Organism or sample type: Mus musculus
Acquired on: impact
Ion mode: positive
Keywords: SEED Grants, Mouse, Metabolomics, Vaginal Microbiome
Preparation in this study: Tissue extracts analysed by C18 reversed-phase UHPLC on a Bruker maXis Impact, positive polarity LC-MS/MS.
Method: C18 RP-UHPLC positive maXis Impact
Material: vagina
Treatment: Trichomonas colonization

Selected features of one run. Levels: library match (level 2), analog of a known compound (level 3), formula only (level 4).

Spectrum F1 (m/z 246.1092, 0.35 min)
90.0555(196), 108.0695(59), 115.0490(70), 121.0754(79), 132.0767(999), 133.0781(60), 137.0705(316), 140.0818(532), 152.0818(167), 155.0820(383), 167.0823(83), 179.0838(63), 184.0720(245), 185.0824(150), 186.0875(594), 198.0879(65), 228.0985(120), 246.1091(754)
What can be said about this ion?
Ion formula C9H16N3O5+; adduct and structure open. Confidence 0.92.
Assigned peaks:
m/z 246.1091 C9H16N3O5+ precursor
m/z 228.0985 C9H14N3O4+
m/z 198.0879 C8H12N3O3+
m/z 186.0875 C7H12N3O3+
m/z 184.0720 C7H10N3O3+
m/z 167.0823 C8H11N2O2+
m/z 155.0820 C7H11N2O2+
m/z 152.0818 C7H10N3O+
m/z 140.0818 C6H10N3O+
m/z 137.0705 C7H9N2O+
m/z 132.0767 C4H10N3O2+
m/z 121.0754 C7H9N2+
m/z 90.0555 C3H8NO2+

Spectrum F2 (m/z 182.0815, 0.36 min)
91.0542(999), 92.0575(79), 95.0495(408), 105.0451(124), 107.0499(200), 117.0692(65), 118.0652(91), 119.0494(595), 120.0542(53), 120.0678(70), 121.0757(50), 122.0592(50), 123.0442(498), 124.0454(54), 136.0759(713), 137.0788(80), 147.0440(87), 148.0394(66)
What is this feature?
[M+H]+ of C9H11NO3. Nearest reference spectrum Tyrosine, c1cc(CC(N)C(=O)O)ccc1O; the fit is partial, so an isomer is as likely. Class: Organic acids and derivatives > Carboxylic acids and derivatives.
Assigned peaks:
m/z 147.0440 C9H7O2+
m/z 136.0759 C8H10NO+
m/z 123.0442 C7H7O2+
m/z 119.0494 C8H7O+
m/z 118.0652 C8H8N+
m/z 107.0499 C7H7O+
m/z 95.0495 C6H7O+
m/z 91.0542 C7H7+

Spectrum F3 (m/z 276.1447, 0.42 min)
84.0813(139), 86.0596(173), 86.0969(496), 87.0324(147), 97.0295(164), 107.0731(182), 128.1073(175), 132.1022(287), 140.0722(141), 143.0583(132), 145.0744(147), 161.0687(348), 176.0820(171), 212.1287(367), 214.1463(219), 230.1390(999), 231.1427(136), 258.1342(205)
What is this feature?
Ion formula C12H22NO6+; adduct and structure open. Confidence 0.98.
Assigned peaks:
m/z 258.1342 C12H20NO5+
m/z 230.1390 C11H20NO4+
m/z 212.1287 C11H18NO3+
m/z 132.1022 C6H14NO2+
m/z 128.1073 C7H14NO+
m/z 107.0731 C7H9N+•
m/z 97.0295 C5H5O2+
m/z 86.0969 C5H12N+
m/z 86.0596 C4H8NO+
m/z 84.0813 C5H10N+

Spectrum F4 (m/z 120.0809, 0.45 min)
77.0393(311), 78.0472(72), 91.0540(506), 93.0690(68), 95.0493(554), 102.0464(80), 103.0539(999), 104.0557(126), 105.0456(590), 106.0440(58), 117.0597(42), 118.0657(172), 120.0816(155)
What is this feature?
Ion formula C8H10N+; adduct and structure open. Possibly formed in the source. Confidence 1.00.
Assigned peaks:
m/z 120.0816 C8H10N+ precursor
m/z 103.0539 C8H7+
m/z 91.0540 C7H7+
m/z 77.0393 C6H5+

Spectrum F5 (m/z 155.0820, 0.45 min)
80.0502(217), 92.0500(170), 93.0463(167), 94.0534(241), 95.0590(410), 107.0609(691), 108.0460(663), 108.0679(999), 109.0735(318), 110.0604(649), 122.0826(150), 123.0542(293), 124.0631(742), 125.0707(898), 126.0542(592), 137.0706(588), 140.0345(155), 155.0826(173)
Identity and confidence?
Ion C7H11N2O2+, likely [M+H]+ of C7H10N2O2; structure open. Confidence 0.97.
Assigned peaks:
m/z 155.0826 C7H11N2O2+ precursor
m/z 137.0706 C7H9N2O+
m/z 126.0542 C6H8NO2+
m/z 125.0707 C6H9N2O+
m/z 124.0631 C6H8N2O+•
m/z 110.0604 C6H8NO+
m/z 108.0679 C6H8N2+•
m/z 107.0609 C6H7N2+
m/z 94.0534 C5H6N2+•
m/z 92.0500 C6H6N+
m/z 80.0502 C5H6N+

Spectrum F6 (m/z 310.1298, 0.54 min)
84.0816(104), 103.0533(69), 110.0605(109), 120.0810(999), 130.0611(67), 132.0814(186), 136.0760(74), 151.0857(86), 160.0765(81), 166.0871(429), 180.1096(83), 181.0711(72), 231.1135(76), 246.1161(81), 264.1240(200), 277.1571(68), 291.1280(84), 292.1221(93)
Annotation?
Ion formula C15H20NO6+; adduct and structure open. Class: Carboxylic acids and derivatives. Confidence 0.90.
Assigned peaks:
m/z 264.1240 C14H18NO4+
m/z 181.0711 C6H13O6+
m/z 166.0871 C9H12NO2+
m/z 160.0765 C10H10NO+
m/z 136.0760 C8H10NO+
m/z 132.0814 C9H10N+
m/z 120.0810 C8H10N+
m/z 110.0605 C6H8NO+
m/z 84.0816 C5H10N+

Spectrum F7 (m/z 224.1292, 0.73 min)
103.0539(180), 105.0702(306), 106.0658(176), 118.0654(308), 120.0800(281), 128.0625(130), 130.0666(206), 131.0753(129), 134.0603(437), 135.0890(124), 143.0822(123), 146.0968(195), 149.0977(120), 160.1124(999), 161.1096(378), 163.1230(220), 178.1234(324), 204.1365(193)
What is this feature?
Ion formula C12H18NO3+; adduct and structure open. Confidence 1.00.
Assigned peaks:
m/z 178.1234 C11H16NO+
m/z 160.1124 C11H14N+
m/z 146.0968 C10H12N+
m/z 134.0603 C8H8NO+
m/z 128.0625 C10H8+•
m/z 120.0800 C8H10N+
m/z 118.0654 C8H8N+
m/z 106.0658 C7H8N+
m/z 105.0702 C8H9+
m/z 103.0539 C8H7+

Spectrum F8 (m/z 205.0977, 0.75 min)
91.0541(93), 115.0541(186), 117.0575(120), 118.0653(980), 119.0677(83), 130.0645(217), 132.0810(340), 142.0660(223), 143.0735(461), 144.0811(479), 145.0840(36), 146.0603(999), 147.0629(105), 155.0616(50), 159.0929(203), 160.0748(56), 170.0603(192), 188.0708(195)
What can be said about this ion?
[M+H]+ of Tryptophan (C11H12N2O2); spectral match. NC(Cc1c[nH]c2ccccc12)C(=O)O. Compound class: Organoheterocyclic compounds / Indoles and derivatives.
Assigned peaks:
m/z 188.0708 C11H10NO2+
m/z 170.0603 C11H8NO+
m/z 159.0929 C10H11N2+ tryptophan immonium
m/z 146.0603 C9H8NO+
m/z 144.0811 C10H10N+
m/z 143.0735 C10H9N+•
m/z 142.0660 C10H8N+
m/z 132.0810 C9H10N+ (*Cc1c[nH]c2ccccc12)
m/z 130.0645 C9H8N+ indolylmethyl (quinolinium)
m/z 118.0653 C8H8N+ (*c1c[nH]c2ccccc12)
m/z 117.0575 C8H7N+•
m/z 115.0541 C9H7+
m/z 91.0541 C7H7+

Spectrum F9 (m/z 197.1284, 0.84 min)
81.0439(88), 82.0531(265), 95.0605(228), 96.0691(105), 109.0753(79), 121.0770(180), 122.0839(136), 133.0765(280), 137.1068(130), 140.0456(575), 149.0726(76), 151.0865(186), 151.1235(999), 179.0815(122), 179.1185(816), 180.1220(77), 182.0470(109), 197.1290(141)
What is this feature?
Ion C10H17N2O2+, likely [M+H]+ of C10H16N2O2; structure open. Confidence 0.91.
Assigned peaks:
m/z 197.1290 C10H17N2O2+ precursor
m/z 179.1185 C10H15N2O+
m/z 151.1235 C9H15N2+
m/z 151.0865 C8H11N2O+
m/z 137.1068 C8H13N2+
m/z 133.0765 C8H9N2+
m/z 122.0839 C7H10N2+•
m/z 121.0770 C7H9N2+
m/z 109.0753 C6H9N2+
m/z 95.0605 C5H7N2+
m/z 81.0439 C4H5N2+

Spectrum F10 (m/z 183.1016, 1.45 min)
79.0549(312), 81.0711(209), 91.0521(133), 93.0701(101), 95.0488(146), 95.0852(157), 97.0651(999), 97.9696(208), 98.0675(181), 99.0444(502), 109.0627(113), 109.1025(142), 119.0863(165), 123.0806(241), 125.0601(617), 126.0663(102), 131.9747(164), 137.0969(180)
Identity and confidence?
Ion formula C10H15O3+; adduct and structure open. Possibly formed in the source. Confidence 0.99.
Assigned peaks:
m/z 137.0969 C9H13O+
m/z 125.0601 C7H9O2+
m/z 123.0806 C8H11O+
m/z 119.0863 C9H11+
m/z 99.0444 C5H7O2+
m/z 97.0651 C6H9O+
m/z 95.0852 C7H11+
m/z 95.0488 C6H7O+
m/z 93.0701 C7H9+
m/z 79.0549 C6H7+

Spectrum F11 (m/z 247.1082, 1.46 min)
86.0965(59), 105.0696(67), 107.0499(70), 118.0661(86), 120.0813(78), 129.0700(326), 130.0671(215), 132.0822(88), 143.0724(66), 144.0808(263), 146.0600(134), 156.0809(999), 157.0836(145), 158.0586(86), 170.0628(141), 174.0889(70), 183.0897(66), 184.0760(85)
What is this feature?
Ion C13H15N2O3+, likely [M+H]+ of C13H14N2O3; structure open. Confidence 0.95.
Assigned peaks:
m/z 184.0760 C12H10NO+
m/z 156.0809 C11H10N+
m/z 146.0600 C9H8NO+
m/z 144.0808 C10H10N+
m/z 129.0700 C10H9+
m/z 120.0813 C8H10N+
m/z 118.0661 C8H8N+
m/z 107.0499 C7H7O+
m/z 105.0696 C8H9+
Structure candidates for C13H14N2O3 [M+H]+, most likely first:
O=C(O)C1Cc2c([nH]c3ccccc23)C(CO)N1 (38%)
3-(2-acetyl-1H-indol-3-yl)-2-aminopropanoic acid, CC(=O)c1[nH]c2ccccc2c1CC(N)C(=O)O (4%)
3-(3-acetylindol-3-yl)-2-aminopropanoic acid, CC(=O)C1(CC(N)C(=O)O)C=Nc2ccccc21 (3%)
something else (55%)

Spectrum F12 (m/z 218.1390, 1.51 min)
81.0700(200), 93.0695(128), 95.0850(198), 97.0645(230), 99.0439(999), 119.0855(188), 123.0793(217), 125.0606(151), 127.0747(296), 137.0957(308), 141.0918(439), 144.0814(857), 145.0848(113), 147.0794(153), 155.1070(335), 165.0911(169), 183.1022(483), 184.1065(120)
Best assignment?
Ion C10H20NO4+, likely [M+NH4]+ of C10H16O4; structure open. Confidence 0.96.
Assigned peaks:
m/z 183.1022 C10H15O3+
m/z 165.0911 C10H13O2+
m/z 155.1070 C9H15O2+
m/z 141.0918 C8H13O2+
m/z 137.0957 C9H13O+
m/z 127.0747 C7H11O2+
m/z 125.0606 C7H9O2+
m/z 119.0855 C9H11+
m/z 99.0439 C5H7O2+
m/z 97.0645 C6H9O+
m/z 95.0850 C7H11+
m/z 93.0695 C7H9+
m/z 81.0700 C6H9+
Structure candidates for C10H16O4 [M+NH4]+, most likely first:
6,9-dioxo-decanoic acid, CC(=O)CCC(=O)CCCCC(=O)O (32%)
4-acetyl-4-hydroxyoctane-2,7-dione, CC(=O)CCC(O)(CC(C)=O)C(C)=O (3%)
something else (65%)

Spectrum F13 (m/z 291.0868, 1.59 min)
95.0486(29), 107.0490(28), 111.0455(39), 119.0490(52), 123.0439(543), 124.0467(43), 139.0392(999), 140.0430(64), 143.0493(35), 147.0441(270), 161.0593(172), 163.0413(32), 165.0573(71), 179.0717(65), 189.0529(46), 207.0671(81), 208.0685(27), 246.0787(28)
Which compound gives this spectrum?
[M+H]+ of epicatechin (C15H14O6); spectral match. Oc1cc(O)c2c(c1)OC(c1ccc(O)c(O)c1)C(O)C2 Could also be 3`,4,4`,5,7-Pentahydroxyflavan (Oc1cc(O)c2c(c1)OC(c1ccc(O)c(O)c1)CC2O). Compound class: Flavonoids.
Assigned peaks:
m/z 161.0593 C10H9O2+
m/z 147.0441 C9H7O2+
m/z 143.0493 C10H7O+
m/z 139.0392 C7H7O3+
m/z 123.0439 C7H7O2+
m/z 119.0490 C8H7O+

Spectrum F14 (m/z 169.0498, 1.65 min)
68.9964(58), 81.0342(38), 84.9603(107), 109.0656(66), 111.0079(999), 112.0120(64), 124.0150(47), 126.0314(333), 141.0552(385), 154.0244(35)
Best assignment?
Ion formula C8H9O4+; adduct and structure open. Class: Organooxygen compounds. Confidence 1.00.
Assigned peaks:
m/z 141.0552 C7H9O3+
m/z 126.0314 C6H6O3+•
m/z 111.0079 C5H3O3+
m/z 68.9964 C3HO2+

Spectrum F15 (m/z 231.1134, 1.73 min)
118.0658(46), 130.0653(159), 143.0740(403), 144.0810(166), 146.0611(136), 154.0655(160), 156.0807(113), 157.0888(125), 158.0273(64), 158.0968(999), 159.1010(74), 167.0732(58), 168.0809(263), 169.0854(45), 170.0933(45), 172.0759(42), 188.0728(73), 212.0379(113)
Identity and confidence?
Neutral formula C13H14N2O2 ([M+H]+); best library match Tetrahydroharman-3-carboxylic acid, SMILES CC1NC(C(=O)O)Cc2c1[nH]c1ccccc21. Class: Alkaloids and derivatives / Harmala alkaloids.
Assigned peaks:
m/z 168.0809 C12H10N+
m/z 158.0968 C11H12N+
m/z 157.0888 C11H11N+•
m/z 156.0807 C11H10N+
m/z 154.0655 C11H8N+
m/z 146.0611 C9H8NO+
m/z 144.0810 C10H10N+
m/z 143.0740 C10H9N+•
m/z 130.0653 C9H8N+ indolylmethyl (quinolinium)
m/z 118.0658 C8H8N+

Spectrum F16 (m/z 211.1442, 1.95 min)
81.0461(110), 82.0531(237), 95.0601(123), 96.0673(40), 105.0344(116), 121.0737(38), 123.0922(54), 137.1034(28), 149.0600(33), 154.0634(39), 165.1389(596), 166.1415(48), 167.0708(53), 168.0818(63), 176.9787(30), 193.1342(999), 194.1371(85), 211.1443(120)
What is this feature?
Ion C11H19N2O2+, likely [M+H]+ of C11H18N2O2; structure open. Class: Fatty Acyls. Confidence 0.97.
Assigned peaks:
m/z 211.1443 C11H19N2O2+ precursor
m/z 193.1342 C11H17N2O+
m/z 165.1389 C10H17N2+
m/z 123.0922 C7H11N2+
m/z 105.0344 C7H5O+
m/z 95.0601 C5H7N2+
Structure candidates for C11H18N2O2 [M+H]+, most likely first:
8-(1H-imidazol-5-yl)octanoic acid, O=C(O)CCCCCCCc1cnc[nH]1 (44%)
something else (56%)

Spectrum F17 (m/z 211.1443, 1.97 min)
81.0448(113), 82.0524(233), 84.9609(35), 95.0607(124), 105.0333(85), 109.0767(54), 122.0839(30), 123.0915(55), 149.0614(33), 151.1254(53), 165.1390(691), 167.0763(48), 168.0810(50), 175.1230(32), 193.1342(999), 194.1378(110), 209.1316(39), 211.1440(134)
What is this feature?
Ion C11H19N2O2+, likely [M+H]+ of C11H18N2O2; structure open. Class: Fatty Acyls. Confidence 0.98.
Assigned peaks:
m/z 211.1440 C11H19N2O2+ precursor
m/z 193.1342 C11H17N2O+
m/z 165.1390 C10H17N2+
m/z 123.0915 C7H11N2+
m/z 109.0767 C6H9N2+
m/z 105.0333 C7H5O+
m/z 95.0607 C5H7N2+
m/z 81.0448 C4H5N2+
Structure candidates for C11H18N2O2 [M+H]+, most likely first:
8-(1H-imidazol-5-yl)octanoic acid, O=C(O)CCCCCCCc1cnc[nH]1 (44%)
something else (56%)

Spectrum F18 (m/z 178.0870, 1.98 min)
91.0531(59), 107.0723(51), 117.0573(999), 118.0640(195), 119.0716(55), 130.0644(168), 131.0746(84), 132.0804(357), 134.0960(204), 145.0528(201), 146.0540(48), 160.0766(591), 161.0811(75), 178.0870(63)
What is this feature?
Ion C10H12NO2+, likely [M+H]+ of C10H11NO2; structure open. Confidence 0.97.
Assigned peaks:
m/z 178.0870 C10H12NO2+ precursor
m/z 160.0766 C10H10NO+
m/z 145.0528 C9H7NO+•
m/z 134.0960 C9H12N+
m/z 132.0804 C9H10N+
m/z 130.0644 C9H8N+
m/z 117.0573 C8H7N+•
Structure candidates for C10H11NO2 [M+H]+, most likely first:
3-[2-(methylamino)phenyl]prop-2-enoic acid, CNc1ccccc1C=CC(=O)O (33%)
something else (67%)

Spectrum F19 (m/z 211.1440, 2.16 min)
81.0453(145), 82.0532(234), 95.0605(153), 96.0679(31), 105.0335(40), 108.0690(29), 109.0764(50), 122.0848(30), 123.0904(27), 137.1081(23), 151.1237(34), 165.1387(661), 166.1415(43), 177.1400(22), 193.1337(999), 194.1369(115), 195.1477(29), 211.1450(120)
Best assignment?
Ion C11H19N2O2+, likely [M+H]+ of C11H18N2O2; structure open. Class: Fatty Acyls. Confidence 0.99.
Assigned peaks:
m/z 211.1450 C11H19N2O2+ precursor
m/z 193.1337 C11H17N2O+
m/z 165.1387 C10H17N2+
m/z 109.0764 C6H9N2+
m/z 105.0335 C7H5O+
m/z 95.0605 C5H7N2+
m/z 81.0453 C4H5N2+
Structure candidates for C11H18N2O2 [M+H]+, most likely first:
8-(1H-imidazol-5-yl)octanoic acid, O=C(O)CCCCCCCc1cnc[nH]1 (44%)
something else (56%)

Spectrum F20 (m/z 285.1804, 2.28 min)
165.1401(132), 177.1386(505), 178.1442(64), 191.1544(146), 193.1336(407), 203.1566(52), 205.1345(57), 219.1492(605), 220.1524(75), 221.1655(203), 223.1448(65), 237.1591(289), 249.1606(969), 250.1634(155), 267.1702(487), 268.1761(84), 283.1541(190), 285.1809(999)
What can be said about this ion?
Ion C14H25N2O4+, likely [M+H]+ of C14H24N2O4; structure open. Confidence 0.90.
Assigned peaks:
m/z 285.1809 C14H25N2O4+ precursor
m/z 267.1702 C14H23N2O3+
m/z 249.1606 C14H21N2O2+
m/z 237.1591 C13H21N2O2+
m/z 223.1448 C12H19N2O2+
m/z 221.1655 C13H21N2O+
m/z 219.1492 C13H19N2O+
m/z 205.1345 C12H17N2O+
m/z 193.1336 C11H17N2O+
m/z 191.1544 C12H19N2+
m/z 177.1386 C11H17N2+
Structure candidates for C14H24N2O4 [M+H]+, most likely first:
CC(C)(C)CCc1cn2c(n1)C(O)C(O)C(O)C2CO (16%)
CCCCCCc1cnc(C(O)C(O)C(O)CO)cn1 (in silico) (3%)
something else (81%)

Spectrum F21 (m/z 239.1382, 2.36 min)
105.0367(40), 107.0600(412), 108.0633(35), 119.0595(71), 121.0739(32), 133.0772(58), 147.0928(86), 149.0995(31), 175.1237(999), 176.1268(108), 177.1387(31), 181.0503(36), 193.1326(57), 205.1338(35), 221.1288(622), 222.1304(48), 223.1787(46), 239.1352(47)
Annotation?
Ion C12H19N2O3+, likely [M+H]+ of C12H18N2O3; structure open. Confidence 0.96.
Assigned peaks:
m/z 221.1288 C12H17N2O2+
m/z 175.1237 C11H15N2+
m/z 147.0928 C9H11N2+
m/z 133.0772 C8H9N2+
m/z 107.0600 C6H7N2+

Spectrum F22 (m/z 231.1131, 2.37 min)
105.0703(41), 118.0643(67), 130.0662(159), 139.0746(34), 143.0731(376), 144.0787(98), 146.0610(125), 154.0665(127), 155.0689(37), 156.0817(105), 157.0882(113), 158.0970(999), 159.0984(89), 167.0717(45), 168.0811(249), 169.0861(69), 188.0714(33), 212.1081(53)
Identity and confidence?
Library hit: Tetrahydroharman-3-carboxylic acid; C13H14N2O2; [M+H]+; CC1NC(C(=O)O)Cc2c1[nH]c1ccccc21.
Assigned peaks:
m/z 188.0714 C11H10NO2+
m/z 168.0811 C12H10N+
m/z 158.0970 C11H12N+
m/z 157.0882 C11H11N+•
m/z 156.0817 C11H10N+
m/z 146.0610 C9H8NO+
m/z 143.0731 C10H9N+•
m/z 130.0662 C9H8N+ indolylmethyl (quinolinium)

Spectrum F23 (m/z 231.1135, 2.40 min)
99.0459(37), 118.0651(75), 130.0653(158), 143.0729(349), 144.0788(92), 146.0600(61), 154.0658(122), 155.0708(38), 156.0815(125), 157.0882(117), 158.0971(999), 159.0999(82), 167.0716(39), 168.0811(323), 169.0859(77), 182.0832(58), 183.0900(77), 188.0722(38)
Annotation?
[M+H]+, C13H14N2O2, CC1NC(C(=O)O)Cc2c1[nH]c1ccccc21, Tetrahydroharman-3-carboxylic acid [level 2]. Belongs to Alkaloids and derivatives / Harmala alkaloids.
Assigned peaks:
m/z 168.0811 C12H10N+
m/z 158.0971 C11H12N+
m/z 157.0882 C11H11N+•
m/z 156.0815 C11H10N+
m/z 154.0658 C11H8N+
m/z 146.0600 C9H8NO+
m/z 143.0729 C10H9N+•
m/z 130.0653 C9H8N+ indolylmethyl (quinolinium)
m/z 118.0651 C8H8N+

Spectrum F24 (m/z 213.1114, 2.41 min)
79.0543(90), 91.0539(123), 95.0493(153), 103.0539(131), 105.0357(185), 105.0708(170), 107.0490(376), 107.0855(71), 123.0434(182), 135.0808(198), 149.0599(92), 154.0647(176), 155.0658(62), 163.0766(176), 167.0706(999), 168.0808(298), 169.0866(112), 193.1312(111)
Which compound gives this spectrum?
Ion C11H17O4+, likely [M+H]+ of C11H16O4; structure open. Class: Phenols. Confidence 0.93.
Assigned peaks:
m/z 167.0706 C9H11O3+
m/z 163.0766 C10H11O2+
m/z 149.0599 C9H9O2+
m/z 135.0808 C9H11O+
m/z 123.0434 C7H7O2+
m/z 107.0855 C8H11+
m/z 107.0490 C7H7O+
m/z 105.0708 C8H9+
m/z 103.0539 C8H7+
m/z 95.0493 C6H7O+
m/z 91.0539 C7H7+
m/z 79.0543 C6H7+

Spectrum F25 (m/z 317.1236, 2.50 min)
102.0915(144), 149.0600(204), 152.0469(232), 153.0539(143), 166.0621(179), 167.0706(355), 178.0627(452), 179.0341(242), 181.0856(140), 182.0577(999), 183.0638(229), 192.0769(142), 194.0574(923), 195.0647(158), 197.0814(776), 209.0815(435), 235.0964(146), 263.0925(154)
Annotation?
Ion C14H21O8+, likely [M+H]+ of C14H20O8; structure open. Confidence 0.94.
Assigned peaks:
m/z 263.0925 C14H15O5+
m/z 235.0964 C13H15O4+
m/z 209.0815 C11H13O4+
m/z 197.0814 C10H13O4+
m/z 195.0647 C10H11O4+
m/z 194.0574 C10H10O4+•
m/z 182.0577 C9H10O4+•
m/z 181.0856 C10H13O3+
m/z 178.0627 C10H10O3+•
m/z 167.0706 C9H11O3+
m/z 166.0621 C9H10O3+•
m/z 152.0469 C8H8O3+•
m/z 149.0600 C9H9O2+

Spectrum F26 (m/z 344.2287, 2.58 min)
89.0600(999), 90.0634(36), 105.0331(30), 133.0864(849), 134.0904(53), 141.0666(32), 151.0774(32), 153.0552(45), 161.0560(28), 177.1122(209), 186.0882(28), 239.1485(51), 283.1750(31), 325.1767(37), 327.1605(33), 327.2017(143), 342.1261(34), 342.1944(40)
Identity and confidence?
C14H30O8, seen as [M+NH4]+; assigned to heptaethylene glycol, OCCOCCOCCOCCOCCOCCOCCO. Class: Organooxygen compounds. Confidence 0.93.
Assigned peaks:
m/z 327.2017 C14H31O8+
m/z 239.1485 C10H23O6+ (*OCCOCCOCCOCCOCCO)
m/z 177.1122 C8H17O4+ (*CCOCCOCCOCCO)
m/z 153.0552 C8H9O3+
m/z 133.0864 C6H13O3+ (*CCOCCOCCO)
m/z 89.0600 C4H9O2+ (*CCOCCO)
Structure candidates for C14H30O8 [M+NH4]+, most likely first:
heptaethylene glycol, OCCOCCOCCOCCOCCOCCOCCO (93%)
something else (7%)

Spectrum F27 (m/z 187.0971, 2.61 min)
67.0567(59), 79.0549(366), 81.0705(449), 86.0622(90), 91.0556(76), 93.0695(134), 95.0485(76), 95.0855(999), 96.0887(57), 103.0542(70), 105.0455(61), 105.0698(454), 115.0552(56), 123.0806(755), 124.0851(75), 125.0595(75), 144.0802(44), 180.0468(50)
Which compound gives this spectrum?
Ion C9H15O4+, likely [M+H]+ of C9H14O4; structure open. Confidence 0.99.
Assigned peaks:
m/z 125.0595 C7H9O2+
m/z 123.0806 C8H11O+
m/z 115.0552 C9H7+
m/z 105.0698 C8H9+
m/z 103.0542 C8H7+
m/z 95.0855 C7H11+
m/z 95.0485 C6H7O+
m/z 93.0695 C7H9+
m/z 81.0705 C6H9+
m/z 79.0549 C6H7+

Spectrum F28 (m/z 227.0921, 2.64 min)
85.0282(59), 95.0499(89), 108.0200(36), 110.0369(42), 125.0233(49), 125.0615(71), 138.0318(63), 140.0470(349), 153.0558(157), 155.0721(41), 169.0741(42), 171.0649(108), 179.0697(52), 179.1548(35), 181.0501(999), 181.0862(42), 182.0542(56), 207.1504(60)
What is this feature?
Ion C11H15O5+, likely [M+H]+ of C11H14O5; structure open. Class: Organooxygen compounds. Confidence 0.96.
Assigned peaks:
m/z 181.0862 C10H13O3+
m/z 181.0501 C9H9O4+
m/z 179.0697 C10H11O3+
m/z 171.0649 C8H11O4+
m/z 153.0558 C8H9O3+
m/z 140.0470 C7H8O3+•
m/z 125.0233 C6H5O3+
m/z 95.0499 C6H7O+
m/z 85.0282 C4H5O2+
Structure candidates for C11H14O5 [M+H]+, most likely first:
COc1cc(C(=O)CCO)cc(OC)c1O (49%)
3-hydroxy-1-(3-hydroxy-4,5-dimethoxyphenyl)propan-1-one, COc1cc(C(=O)CCO)cc(O)c1OC (4%)
something else (47%)

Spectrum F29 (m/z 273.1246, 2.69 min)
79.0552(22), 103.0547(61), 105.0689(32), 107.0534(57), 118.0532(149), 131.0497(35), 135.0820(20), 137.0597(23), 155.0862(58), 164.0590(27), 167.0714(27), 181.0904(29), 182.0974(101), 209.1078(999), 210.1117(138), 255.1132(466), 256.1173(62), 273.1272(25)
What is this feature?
Ion C15H17N2O3+, likely [M+H]+ of C15H16N2O3; structure open. Class: Carboxylic acids and derivatives. Confidence 0.98.
Assigned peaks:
m/z 255.1132 C15H15N2O2+
m/z 209.1078 C14H13N2+
m/z 182.0974 C13H12N+
m/z 155.0862 C12H11+
m/z 118.0532 C7H6N2+•
m/z 103.0547 C8H7+
